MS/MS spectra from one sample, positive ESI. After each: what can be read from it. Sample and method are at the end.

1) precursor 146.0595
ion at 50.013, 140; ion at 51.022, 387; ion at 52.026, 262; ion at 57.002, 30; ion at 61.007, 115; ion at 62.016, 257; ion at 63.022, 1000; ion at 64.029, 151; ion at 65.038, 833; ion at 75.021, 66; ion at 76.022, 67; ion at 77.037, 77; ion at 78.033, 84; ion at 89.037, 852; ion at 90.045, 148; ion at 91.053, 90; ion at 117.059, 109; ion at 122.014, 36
Composition C9H8NO+; not identified further. Retention time: 1.5 min.
Fragment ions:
91.053 C7H7+ (loss of C2HNO)
89.037 C7H5+ (loss of C2H3NO)
78.033 C5H4N+ (loss of C4H4O)
77.037 C6H5+ (loss of C3H3NO)
65.038 C5H5+ (loss of C4H3NO)
63.022 C5H3+ (loss of C4H5NO)
51.022 C4H3+ (loss of C5H5NO)

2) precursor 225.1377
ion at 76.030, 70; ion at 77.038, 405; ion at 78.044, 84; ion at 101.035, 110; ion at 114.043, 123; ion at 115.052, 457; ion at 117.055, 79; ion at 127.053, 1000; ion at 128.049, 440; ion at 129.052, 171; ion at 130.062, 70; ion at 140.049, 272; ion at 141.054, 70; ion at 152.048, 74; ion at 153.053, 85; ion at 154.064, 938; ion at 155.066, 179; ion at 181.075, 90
Ion C15H17N2+, likely [M+H]+ of C15H16N2; structure open. Retention time: 1.5 min.
Structure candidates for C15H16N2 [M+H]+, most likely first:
1-butyl-9H-pyrido[3,4-b]indole, CCCCc1nccc2c1[nH]c1ccccc12: 23%
1-(2-methylpropyl)-9H-pyrido[3,4-b]indole, CC(C)Cc1nccc2c1[nH]c1ccccc12: 17%
other: 60%
Fragment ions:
181.075 C12H9N2+ (loss of C3H8)
154.064 C11H8N+ (loss of C4H9N)
152.048 C11H6N+ (loss of C4H11N)
140.049 C10H6N+ (loss of C5H11N)
128.049 C9H6N+ (loss of C6H11N)
127.053 C10H7+ (loss of C5H10N2)
115.052 C9H7+
77.038 C6H5+

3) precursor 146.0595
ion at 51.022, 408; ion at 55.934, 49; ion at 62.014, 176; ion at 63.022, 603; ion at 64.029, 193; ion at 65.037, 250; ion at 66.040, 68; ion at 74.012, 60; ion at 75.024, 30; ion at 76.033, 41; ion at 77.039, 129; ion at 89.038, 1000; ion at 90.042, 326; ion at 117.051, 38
Composition C9H8NO+; not identified further. Retention time: 1.5 min.
Fragment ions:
89.038 C7H5+ (loss of C2H3NO)
77.039 C6H5+ (loss of C3H3NO)
65.037 C5H5+ (loss of C4H3NO)
63.022 C5H3+ (loss of C4H5NO)
51.022 C4H3+ (loss of C5H5NO)

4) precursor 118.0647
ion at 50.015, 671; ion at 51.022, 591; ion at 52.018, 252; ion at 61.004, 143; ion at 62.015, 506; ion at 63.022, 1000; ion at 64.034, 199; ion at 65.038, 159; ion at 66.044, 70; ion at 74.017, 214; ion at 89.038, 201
Composition C8H8N+; not identified further. Likely class: Indoles and derivatives. Retention time: 1.5 min.
Fragment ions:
89.038 C7H5+ (loss of CH3N)
65.038 C5H5+ (loss of C3H3N)
63.022 C5H3+ (loss of C3H5N)
52.018 C3H2N+ (loss of C5H6)
51.022 C4H3+ (loss of C4H5N)

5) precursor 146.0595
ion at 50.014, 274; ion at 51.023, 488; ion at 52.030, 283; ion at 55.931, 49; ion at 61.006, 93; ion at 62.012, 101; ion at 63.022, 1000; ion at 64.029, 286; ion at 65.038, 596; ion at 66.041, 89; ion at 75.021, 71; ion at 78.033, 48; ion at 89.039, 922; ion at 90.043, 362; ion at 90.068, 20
Composition C9H8NO+; not identified further. Likely class: Indoles and derivatives. Retention time: 1.5 min.
Fragment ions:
89.039 C7H5+ (loss of C2H3NO)
78.033 C5H4N+ (loss of C4H4O)
65.038 C5H5+ (loss of C4H3NO)
63.022 C5H3+ (loss of C4H5NO)
51.023 C4H3+ (loss of C5H5NO)

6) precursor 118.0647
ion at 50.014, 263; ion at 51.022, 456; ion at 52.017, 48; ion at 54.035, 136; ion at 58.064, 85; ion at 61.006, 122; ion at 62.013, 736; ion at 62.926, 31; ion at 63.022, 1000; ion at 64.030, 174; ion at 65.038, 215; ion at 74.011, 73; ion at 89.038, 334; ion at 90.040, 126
Composition C8H8N+; not identified further. Likely class: Indoles and derivatives. Retention time: 1.5 min.
Fragment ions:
89.038 C7H5+ (loss of CH3N)
65.038 C5H5+ (loss of C3H3N)
63.022 C5H3+ (loss of C3H5N)
54.035 C3H4N+ (loss of C5H4)
51.022 C4H3+ (loss of C4H5N)

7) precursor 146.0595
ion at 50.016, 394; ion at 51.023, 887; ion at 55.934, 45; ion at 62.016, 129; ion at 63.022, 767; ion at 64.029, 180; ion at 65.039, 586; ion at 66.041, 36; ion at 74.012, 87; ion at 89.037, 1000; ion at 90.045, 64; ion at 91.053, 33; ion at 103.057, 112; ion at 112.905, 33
Composition C9H8NO+; not identified further. Likely class: Indoles and derivatives. Retention time: 1.5 min.
Fragment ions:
89.037 C7H5+ (loss of C2H3NO)
65.039 C5H5+ (loss of C4H3NO)
63.022 C5H3+ (loss of C4H5NO)
51.023 C4H3+ (loss of C5H5NO)

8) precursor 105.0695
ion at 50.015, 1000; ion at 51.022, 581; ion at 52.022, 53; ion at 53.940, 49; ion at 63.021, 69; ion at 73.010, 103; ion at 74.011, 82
Composition C8H9+; not identified further. Retention time: 1.5 min.
Fragment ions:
63.021 C5H3+ (loss of C3H6)
51.022 C4H3+ (loss of C4H6)

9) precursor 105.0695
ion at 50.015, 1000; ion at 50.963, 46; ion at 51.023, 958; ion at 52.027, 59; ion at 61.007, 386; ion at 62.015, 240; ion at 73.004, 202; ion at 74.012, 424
Composition C8H9+; not identified further. Retention time: 1.5 min.
Fragment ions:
51.023 C4H3+ (loss of C4H6)

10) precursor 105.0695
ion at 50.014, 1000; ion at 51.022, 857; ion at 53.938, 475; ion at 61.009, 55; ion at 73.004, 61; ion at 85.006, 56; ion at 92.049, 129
Composition C8H9+; not identified further. Retention time: 1.5 min.
Fragment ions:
51.022 C4H3+ (loss of C4H6)

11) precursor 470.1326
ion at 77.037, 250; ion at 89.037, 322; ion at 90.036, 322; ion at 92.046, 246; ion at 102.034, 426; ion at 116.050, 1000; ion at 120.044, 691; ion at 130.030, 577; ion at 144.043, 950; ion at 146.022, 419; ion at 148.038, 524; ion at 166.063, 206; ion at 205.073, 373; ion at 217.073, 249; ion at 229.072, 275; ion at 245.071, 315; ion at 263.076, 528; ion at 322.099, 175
No annotation. Retention time: 1.5 min.

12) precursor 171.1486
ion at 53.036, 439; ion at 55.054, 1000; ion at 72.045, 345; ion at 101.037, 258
Ion C9H19N2O+, likely [M+H]+ of C9H18N2O; structure open. Retention time: 1.6 min.
Structure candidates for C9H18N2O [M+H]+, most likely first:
1-Cyclohexyl-3-ethylurea, CCNC(=O)NC1CCCCC1: 29%
3-Cyclohexyl-1,1-dimethylurea, CN(C)C(=O)NC1CCCCC1: 3%
other: 68%
Fragment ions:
72.045 C3H6NO+ (loss of C6H13N)
55.054 C4H7+

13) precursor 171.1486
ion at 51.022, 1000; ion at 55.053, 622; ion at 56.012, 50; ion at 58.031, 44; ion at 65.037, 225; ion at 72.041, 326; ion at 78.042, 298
Ion C9H19N2O+, likely [M+H]+ of C9H18N2O; structure open. Retention time: 1.6 min.
Structure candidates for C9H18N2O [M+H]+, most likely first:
3-Cyclohexyl-1,1-dimethylurea, CN(C)C(=O)NC1CCCCC1: 49%
other: 51%
Fragment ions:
65.037 C5H5+
56.012 C2H2NO+
55.053 C4H7+
51.022 C4H3+

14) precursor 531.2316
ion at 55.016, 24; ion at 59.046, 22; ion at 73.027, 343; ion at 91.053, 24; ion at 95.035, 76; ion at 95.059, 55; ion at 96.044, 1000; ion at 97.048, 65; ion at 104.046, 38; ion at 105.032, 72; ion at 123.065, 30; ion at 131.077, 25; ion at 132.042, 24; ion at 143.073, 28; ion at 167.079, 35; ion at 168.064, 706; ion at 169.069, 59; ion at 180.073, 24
No annotation. Retention time: 1.7 min.

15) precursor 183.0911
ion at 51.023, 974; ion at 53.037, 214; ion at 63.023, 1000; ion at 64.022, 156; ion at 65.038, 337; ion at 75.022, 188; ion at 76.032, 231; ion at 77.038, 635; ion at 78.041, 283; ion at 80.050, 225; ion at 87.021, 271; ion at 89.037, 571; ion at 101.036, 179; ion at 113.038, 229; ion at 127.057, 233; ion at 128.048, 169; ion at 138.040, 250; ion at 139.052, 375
Ion C12H11N2+, likely [M+H]+ of C12H10N2; structure open. Retention time: 1.7 min.
Structure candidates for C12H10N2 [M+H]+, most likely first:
5,10-dihydrophenazine, c1ccc2c(c1)Nc1ccccc1N2: 7%
9H-carbazol-3-amine, Nc1ccc2[nH]c3ccccc3c2c1: 5%
other: 88%
Fragment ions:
128.048 C9H6N+ (loss of C3H5N)
113.038 C9H5+ (loss of C3H6N2)
89.037 C7H5+ (loss of C5H6N2)
80.050 C5H6N+
77.038 C6H5+
65.038 C5H5+
63.023 C5H3+
51.023 C4H3+

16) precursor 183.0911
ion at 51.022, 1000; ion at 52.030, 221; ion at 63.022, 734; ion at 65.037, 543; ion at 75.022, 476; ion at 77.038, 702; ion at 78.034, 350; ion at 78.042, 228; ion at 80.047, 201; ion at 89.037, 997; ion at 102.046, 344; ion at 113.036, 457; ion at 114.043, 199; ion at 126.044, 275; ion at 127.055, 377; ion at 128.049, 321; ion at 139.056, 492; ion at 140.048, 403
Ion C12H11N2+, likely [M+H]+ of C12H10N2; structure open. Retention time: 1.8 min.
Fragment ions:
140.048 C10H6N+ (loss of C2H5N)
128.049 C9H6N+ (loss of C3H5N)
127.055 C10H7+ (loss of C2H4N2)
89.037 C7H5+ (loss of C5H6N2)
78.034 C5H4N+
77.038 C6H5+
65.037 C5H5+
63.022 C5H3+
51.022 C4H3+

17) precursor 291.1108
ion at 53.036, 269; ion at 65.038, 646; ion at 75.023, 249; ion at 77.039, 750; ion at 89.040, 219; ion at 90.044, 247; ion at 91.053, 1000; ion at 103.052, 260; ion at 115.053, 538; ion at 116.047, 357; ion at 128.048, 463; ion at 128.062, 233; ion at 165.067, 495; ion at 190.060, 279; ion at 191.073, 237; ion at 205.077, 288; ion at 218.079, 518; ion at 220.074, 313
Unknown. Retention time: 1.8 min.

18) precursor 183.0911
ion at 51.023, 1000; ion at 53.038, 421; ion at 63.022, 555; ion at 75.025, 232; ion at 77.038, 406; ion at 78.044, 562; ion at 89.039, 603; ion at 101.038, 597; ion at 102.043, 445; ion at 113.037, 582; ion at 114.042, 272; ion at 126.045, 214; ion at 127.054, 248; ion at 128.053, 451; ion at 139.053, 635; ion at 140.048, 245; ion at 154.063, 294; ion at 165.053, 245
Ion C12H11N2+, likely [M+H]+ of C12H10N2; structure open. Retention time: 1.8 min.
Structure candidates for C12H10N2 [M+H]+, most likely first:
5,10-dihydrophenazine, c1ccc2c(c1)Nc1ccccc1N2: 7%
9H-carbazol-3-amine, Nc1ccc2[nH]c3ccccc3c2c1: 5%
other: 88%
Fragment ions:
140.048 C10H6N+ (loss of C2H5N)
139.053 C11H7+ (loss of CH4N2)
127.054 C10H7+ (loss of C2H4N2)
113.037 C9H5+ (loss of C3H6N2)
101.038 C8H5+ (loss of C4H6N2)
89.039 C7H5+ (loss of C5H6N2)
77.038 C6H5+
63.022 C5H3+
53.038 C4H5+
51.023 C4H3+

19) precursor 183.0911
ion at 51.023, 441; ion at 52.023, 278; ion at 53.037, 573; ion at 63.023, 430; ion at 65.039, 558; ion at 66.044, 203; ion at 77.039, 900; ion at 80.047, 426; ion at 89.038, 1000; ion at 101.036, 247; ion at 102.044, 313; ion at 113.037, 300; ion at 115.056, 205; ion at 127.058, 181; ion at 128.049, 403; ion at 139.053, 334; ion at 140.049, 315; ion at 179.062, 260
Ion C12H11N2+, likely [M+H]+ of C12H10N2; structure open. Retention time: 1.8 min.
Structure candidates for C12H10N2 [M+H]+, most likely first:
5,10-dihydrophenazine, c1ccc2c(c1)Nc1ccccc1N2: 7%
9H-carbazol-3-amine, Nc1ccc2[nH]c3ccccc3c2c1: 5%
other: 88%
Fragment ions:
140.049 C10H6N+ (loss of C2H5N)
139.053 C11H7+ (loss of CH4N2)
128.049 C9H6N+ (loss of C3H5N)
113.037 C9H5+ (loss of C3H6N2)
89.038 C7H5+ (loss of C5H6N2)
77.039 C6H5+
65.039 C5H5+
63.023 C5H3+
53.037 C4H5+
51.023 C4H3+

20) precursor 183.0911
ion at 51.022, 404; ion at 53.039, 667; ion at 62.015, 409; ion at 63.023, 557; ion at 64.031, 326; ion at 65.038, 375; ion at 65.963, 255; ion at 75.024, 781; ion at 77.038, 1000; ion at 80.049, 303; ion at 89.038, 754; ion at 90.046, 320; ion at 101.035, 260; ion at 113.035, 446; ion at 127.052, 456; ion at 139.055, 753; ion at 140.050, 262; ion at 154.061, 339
Ion C12H11N2+, likely [M+H]+ of C12H10N2; structure open. Retention time: 1.8 min.
Structure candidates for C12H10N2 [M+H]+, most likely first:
5,10-dihydrophenazine, c1ccc2c(c1)Nc1ccccc1N2: 22%
other: 78%
Fragment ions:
140.050 C10H6N+ (loss of C2H5N)
139.055 C11H7+ (loss of CH4N2)
127.052 C10H7+ (loss of C2H4N2)
89.038 C7H5+ (loss of C5H6N2)
80.049 C5H6N+
77.038 C6H5+
65.038 C5H5+
63.023 C5H3+
53.039 C4H5+
51.022 C4H3+

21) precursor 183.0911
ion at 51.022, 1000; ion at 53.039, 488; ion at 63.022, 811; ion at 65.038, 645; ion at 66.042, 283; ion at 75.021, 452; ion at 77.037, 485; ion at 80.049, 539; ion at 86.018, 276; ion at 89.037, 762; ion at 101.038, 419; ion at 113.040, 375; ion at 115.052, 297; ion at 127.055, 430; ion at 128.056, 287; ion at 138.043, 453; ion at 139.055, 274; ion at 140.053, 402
Ion C12H11N2+, likely [M+H]+ of C12H10N2; structure open. Retention time: 1.8 min.
Structure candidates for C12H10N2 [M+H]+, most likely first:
5,10-dihydrophenazine, c1ccc2c(c1)Nc1ccccc1N2: 22%
other: 78%
Fragment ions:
139.055 C11H7+ (loss of CH4N2)
127.055 C10H7+ (loss of C2H4N2)
113.040 C9H5+ (loss of C3H6N2)
101.038 C8H5+ (loss of C4H6N2)
80.049 C5H6N+
77.037 C6H5+
65.038 C5H5+
63.022 C5H3+
53.039 C4H5+
51.022 C4H3+

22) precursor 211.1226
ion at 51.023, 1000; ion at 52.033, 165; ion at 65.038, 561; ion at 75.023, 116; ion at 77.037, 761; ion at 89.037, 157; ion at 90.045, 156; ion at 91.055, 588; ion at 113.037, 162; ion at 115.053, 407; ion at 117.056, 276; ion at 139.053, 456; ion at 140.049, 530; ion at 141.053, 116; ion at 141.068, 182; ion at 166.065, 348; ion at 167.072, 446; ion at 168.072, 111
Ion C14H15N2+, likely [M+H]+ of C14H14N2; structure open. Retention time: 1.9 min.
Structure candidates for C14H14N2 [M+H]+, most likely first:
N,N-diphenylaziridin-1-amine, c1ccc(N(c2ccccc2)N2CC2)cc1: 7%
2-ethenyl-1,1-diphenylhydrazine, C=CNN(c1ccccc1)c1ccccc1: 5%
other: 88%
Fragment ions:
166.065 C12H8N+ (loss of C2H7N)
141.068 C11H9+ (loss of C3H6N2)
140.049 C10H6N+ (loss of C4H9N)
139.053 C11H7+ (loss of C3H8N2)
115.053 C9H7+ (loss of C5H8N2)
113.037 C9H5+ (loss of C5H10N2)
91.055 C7H7+
89.037 C7H5+
77.037 C6H5+
65.038 C5H5+
51.023 C4H3+

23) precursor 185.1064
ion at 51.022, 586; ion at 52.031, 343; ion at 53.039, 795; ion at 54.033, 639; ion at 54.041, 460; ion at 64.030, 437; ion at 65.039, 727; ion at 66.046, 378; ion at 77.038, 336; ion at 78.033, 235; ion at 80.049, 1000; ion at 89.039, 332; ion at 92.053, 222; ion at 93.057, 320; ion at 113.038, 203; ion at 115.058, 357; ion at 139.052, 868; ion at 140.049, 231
Ion C12H13N2+, likely [M+H]+ of C12H12N2; structure open. Retention time: 1.9 min.
Fragment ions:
140.049 C10H6N+ (loss of C2H7N)
113.038 C9H5+ (loss of C3H8N2)
89.039 C7H5+ (loss of C5H8N2)
80.049 C5H6N+
78.033 C5H4N+
77.038 C6H5+
65.039 C5H5+
54.033 C3H4N+
53.039 C4H5+
51.022 C4H3+

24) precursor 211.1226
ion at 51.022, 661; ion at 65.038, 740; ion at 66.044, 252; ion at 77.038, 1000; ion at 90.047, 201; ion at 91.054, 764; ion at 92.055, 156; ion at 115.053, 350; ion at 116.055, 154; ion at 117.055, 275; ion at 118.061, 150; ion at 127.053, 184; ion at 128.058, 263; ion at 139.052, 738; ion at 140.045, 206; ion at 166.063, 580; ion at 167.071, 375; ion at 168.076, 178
Ion C14H15N2+, likely [M+H]+ of C14H14N2; structure open. Retention time: 1.9 min.
Structure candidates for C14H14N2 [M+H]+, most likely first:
N,N-diphenylaziridin-1-amine, c1ccc(N(c2ccccc2)N2CC2)cc1: 7%
2-ethenyl-1,1-diphenylhydrazine, C=CNN(c1ccccc1)c1ccccc1: 5%
other: 88%
Fragment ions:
166.063 C12H8N+ (loss of C2H7N)
127.053 C10H7+ (loss of C4H8N2)
115.053 C9H7+ (loss of C5H8N2)
91.054 C7H7+
77.038 C6H5+
65.038 C5H5+
51.022 C4H3+

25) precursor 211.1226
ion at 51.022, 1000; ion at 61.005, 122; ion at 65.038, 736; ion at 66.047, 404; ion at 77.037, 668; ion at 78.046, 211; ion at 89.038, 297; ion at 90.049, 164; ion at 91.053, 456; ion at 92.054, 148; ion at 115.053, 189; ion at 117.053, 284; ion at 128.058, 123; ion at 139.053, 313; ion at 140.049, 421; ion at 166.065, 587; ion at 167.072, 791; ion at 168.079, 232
Ion C14H15N2+, likely [M+H]+ of C14H14N2; structure open. Retention time: 1.9 min.
Structure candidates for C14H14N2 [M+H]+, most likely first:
N,N-diphenylaziridin-1-amine, c1ccc(N(c2ccccc2)N2CC2)cc1: 7%
2-ethenyl-1,1-diphenylhydrazine, C=CNN(c1ccccc1)c1ccccc1: 5%
other: 88%
Fragment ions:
168.079 C12H10N+ (loss of C2H5N)
166.065 C12H8N+ (loss of C2H7N)
140.049 C10H6N+ (loss of C4H9N)
139.053 C11H7+ (loss of C3H8N2)
115.053 C9H7+ (loss of C5H8N2)
91.053 C7H7+
89.038 C7H5+
77.037 C6H5+
65.038 C5H5+
51.022 C4H3+

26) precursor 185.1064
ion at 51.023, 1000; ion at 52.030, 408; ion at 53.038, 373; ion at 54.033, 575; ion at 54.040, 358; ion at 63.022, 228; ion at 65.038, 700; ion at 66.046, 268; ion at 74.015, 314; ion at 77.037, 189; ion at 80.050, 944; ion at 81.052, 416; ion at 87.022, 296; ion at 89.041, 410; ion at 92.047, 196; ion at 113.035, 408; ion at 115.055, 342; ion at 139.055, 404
Ion C12H13N2+, likely [M+H]+ of C12H12N2; structure open. Retention time: 1.9 min.
Fragment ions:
139.055 C11H7+ (loss of CH6N2)
115.055 C9H7+ (loss of C3H6N2)
80.050 C5H6N+
65.038 C5H5+
63.022 C5H3+
54.033 C3H4N+
53.038 C4H5+
51.023 C4H3+

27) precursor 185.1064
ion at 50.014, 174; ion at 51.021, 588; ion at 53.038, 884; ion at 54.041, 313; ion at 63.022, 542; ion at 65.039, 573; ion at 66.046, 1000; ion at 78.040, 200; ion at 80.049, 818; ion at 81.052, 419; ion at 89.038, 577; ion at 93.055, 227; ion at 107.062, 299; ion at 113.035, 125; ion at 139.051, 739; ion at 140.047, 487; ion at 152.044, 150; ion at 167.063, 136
Ion C12H13N2+, likely [M+H]+ of C12H12N2; structure open. Retention time: 1.9 min.
Fragment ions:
89.038 C7H5+ (loss of C5H8N2)
80.049 C5H6N+
65.039 C5H5+
63.022 C5H3+
53.038 C4H5+
51.021 C4H3+

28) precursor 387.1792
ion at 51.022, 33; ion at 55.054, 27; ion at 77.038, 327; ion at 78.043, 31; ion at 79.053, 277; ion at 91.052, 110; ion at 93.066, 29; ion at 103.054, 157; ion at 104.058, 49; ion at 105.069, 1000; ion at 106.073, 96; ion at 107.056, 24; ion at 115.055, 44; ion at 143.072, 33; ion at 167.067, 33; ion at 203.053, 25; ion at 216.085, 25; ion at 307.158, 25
No annotation. Retention time: 2.0 min.

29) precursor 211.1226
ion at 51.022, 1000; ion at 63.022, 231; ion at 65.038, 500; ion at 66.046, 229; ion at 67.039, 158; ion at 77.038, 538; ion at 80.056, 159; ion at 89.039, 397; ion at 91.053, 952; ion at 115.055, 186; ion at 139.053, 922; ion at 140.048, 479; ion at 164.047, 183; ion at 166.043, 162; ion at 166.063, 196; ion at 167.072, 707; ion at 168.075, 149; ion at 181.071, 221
Ion C14H15N2+, likely [M+H]+ of C14H14N2; structure open. Retention time: 2.0 min.
Structure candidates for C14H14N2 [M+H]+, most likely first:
N,N-diphenylaziridin-1-amine, c1ccc(N(c2ccccc2)N2CC2)cc1: 7%
2-ethenyl-1,1-diphenylhydrazine, C=CNN(c1ccccc1)c1ccccc1: 5%
other: 88%
Fragment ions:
140.048 C10H6N+ (loss of C4H9N)
139.053 C11H7+ (loss of C3H8N2)
115.055 C9H7+ (loss of C5H8N2)
91.053 C7H7+
89.039 C7H5+
77.038 C6H5+
65.038 C5H5+
63.022 C5H3+
51.022 C4H3+

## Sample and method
Organism: Antarctic bacteria
Instrument: Agilent QTOF
Study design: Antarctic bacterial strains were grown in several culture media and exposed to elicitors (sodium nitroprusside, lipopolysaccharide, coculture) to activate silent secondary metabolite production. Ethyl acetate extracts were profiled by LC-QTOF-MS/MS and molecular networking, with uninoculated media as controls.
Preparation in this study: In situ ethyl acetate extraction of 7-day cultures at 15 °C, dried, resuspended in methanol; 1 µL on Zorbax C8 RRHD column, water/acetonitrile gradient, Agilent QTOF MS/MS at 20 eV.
This injection: medium: YES
Data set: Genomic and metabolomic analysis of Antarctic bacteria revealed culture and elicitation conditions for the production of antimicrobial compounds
